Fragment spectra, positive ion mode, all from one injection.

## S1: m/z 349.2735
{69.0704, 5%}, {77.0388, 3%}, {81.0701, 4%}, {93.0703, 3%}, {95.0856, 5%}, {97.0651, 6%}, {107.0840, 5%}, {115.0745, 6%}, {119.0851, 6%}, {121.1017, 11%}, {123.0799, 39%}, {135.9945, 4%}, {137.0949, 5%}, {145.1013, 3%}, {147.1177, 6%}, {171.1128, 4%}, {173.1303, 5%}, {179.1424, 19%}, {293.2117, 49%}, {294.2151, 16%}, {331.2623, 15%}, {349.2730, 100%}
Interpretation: Ion formula C22H37O3+; adduct and structure open. It comes off at 6.8 min.
Peaks:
  69.0704: C5H9+
  77.0388: C6H5+
  81.0701: C6H9+
  93.0703: C7H9+
  95.0856: C7H11+
  97.0651: C6H9O+
  115.0745: C6H11O2+
  119.0851: C9H11+
  121.1017: C9H13+
  123.0799: C8H11O+
  145.1013: C11H13+
  147.1177: C11H15+
  179.1424: C12H19O+
  293.2117: C18H29O3+ loss of C4H8
  331.2623: C22H35O2+ loss of H2O
  349.2730: precursor

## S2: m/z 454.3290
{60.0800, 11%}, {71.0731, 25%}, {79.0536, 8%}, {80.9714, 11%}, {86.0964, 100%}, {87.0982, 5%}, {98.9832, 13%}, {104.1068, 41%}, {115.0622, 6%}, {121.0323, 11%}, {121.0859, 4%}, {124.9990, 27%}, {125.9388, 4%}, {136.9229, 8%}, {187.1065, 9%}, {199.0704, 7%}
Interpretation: Ion formula C22H49NO6P+; adduct and structure open. Class: Glycerophospholipids. It comes off at 1.4 min.
Peaks:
  60.0800: C3H10N+
  79.0536: C6H7+
  86.0964: C5H12N+
  98.9832: H4O4P+
  104.1068: C5H14NO+
  124.9990: C2H6O4P+

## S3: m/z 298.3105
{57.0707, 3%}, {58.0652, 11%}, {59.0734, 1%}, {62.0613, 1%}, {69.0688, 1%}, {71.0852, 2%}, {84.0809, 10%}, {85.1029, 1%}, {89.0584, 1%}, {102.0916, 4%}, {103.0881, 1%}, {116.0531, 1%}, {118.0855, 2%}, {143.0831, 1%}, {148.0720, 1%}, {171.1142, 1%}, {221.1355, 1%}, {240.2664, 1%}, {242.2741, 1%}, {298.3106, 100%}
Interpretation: Ion formula C19H40NO+; adduct and structure open. It comes off at 5.0 min.
Peaks:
  57.0707: C4H9+
  58.0652: C3H8N+
  71.0852: C5H11+
  84.0809: C5H10N+
  102.0916: C5H12NO+
  298.3106: precursor
Chance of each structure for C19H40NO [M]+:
  dimethyl-(oxiran-2-ylmethyl)-tetradecylazanium, CCCCCCCCCCCCCC[N+](C)(C)CC1CO1 (0.13)
  something else (0.87)

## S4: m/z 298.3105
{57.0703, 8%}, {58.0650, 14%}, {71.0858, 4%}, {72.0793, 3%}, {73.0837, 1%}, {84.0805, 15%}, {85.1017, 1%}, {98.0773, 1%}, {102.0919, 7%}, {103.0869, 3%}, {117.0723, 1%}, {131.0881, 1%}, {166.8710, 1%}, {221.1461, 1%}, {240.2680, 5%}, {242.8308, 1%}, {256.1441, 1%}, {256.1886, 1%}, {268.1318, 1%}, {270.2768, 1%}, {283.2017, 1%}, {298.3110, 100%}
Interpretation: Ion formula C19H40NO+; adduct and structure open. It comes off at 4.2 min.
Peaks:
  57.0703: C4H9+
  58.0650: C3H8N+
  71.0858: C5H11+
  84.0805: C5H10N+
  85.1017: C6H13+
  102.0919: C5H12NO+
  240.2680: C16H34N+ loss of C3H6O
  298.3110: precursor
Chance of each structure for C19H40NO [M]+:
  dimethyl-(oxiran-2-ylmethyl)-tetradecylazanium, CCCCCCCCCCCCCC[N+](C)(C)CC1CO1 (0.13)
  something else (0.87)

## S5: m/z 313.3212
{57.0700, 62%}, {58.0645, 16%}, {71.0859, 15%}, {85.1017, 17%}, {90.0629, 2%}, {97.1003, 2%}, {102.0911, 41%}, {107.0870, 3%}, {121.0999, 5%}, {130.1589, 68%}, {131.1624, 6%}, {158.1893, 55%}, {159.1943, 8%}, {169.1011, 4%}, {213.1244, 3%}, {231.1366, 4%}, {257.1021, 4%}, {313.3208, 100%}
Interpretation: C19H41N2O+; most likely C19H40N2O as [M+H]+. No structure assigned. Class: Organic carbonic acids and derivatives. It comes off at 6.7 min.
Peaks:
  57.0700: C4H9+
  58.0645: C3H8N+
  71.0859: C5H11+
  85.1017: C6H13+
  102.0911: C5H12NO+
  130.1589: C8H20N+
  158.1893: C10H24N+
  313.3208: precursor
Chance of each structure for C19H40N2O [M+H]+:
  1-decyl-3-octylurea, CCCCCCCCCCNC(=O)NCCCCCCCC (0.50)
  something else (0.50)

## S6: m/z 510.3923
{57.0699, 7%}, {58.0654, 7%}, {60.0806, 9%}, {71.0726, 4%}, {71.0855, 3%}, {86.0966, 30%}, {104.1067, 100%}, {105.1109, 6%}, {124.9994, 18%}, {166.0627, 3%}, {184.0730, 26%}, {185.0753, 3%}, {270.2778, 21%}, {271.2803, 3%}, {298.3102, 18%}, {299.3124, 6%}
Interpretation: C26H57NO6P+; most likely C26H56NO6P as [M+H]+. No structure assigned. Class: Glycerophospholipids. It comes off at 4.8 min.
Peaks:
  57.0699: C4H9+
  58.0654: C3H8N+
  60.0806: C3H10N+
  86.0966: C5H12N+
  104.1067: C5H14NO+
  124.9994: C2H6O4P+
  184.0730: C5H15NO4P+
  270.2778: C17H36NO+
  298.3102: C19H40NO+

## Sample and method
Source: Tunicata
Mass spectrometer: 6545 Q-TOF LC/MS
Preparation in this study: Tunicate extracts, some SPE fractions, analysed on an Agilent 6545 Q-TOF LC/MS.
Method: Agilent 6545 Q-TOF LC/MS
Material: tunicate
Project: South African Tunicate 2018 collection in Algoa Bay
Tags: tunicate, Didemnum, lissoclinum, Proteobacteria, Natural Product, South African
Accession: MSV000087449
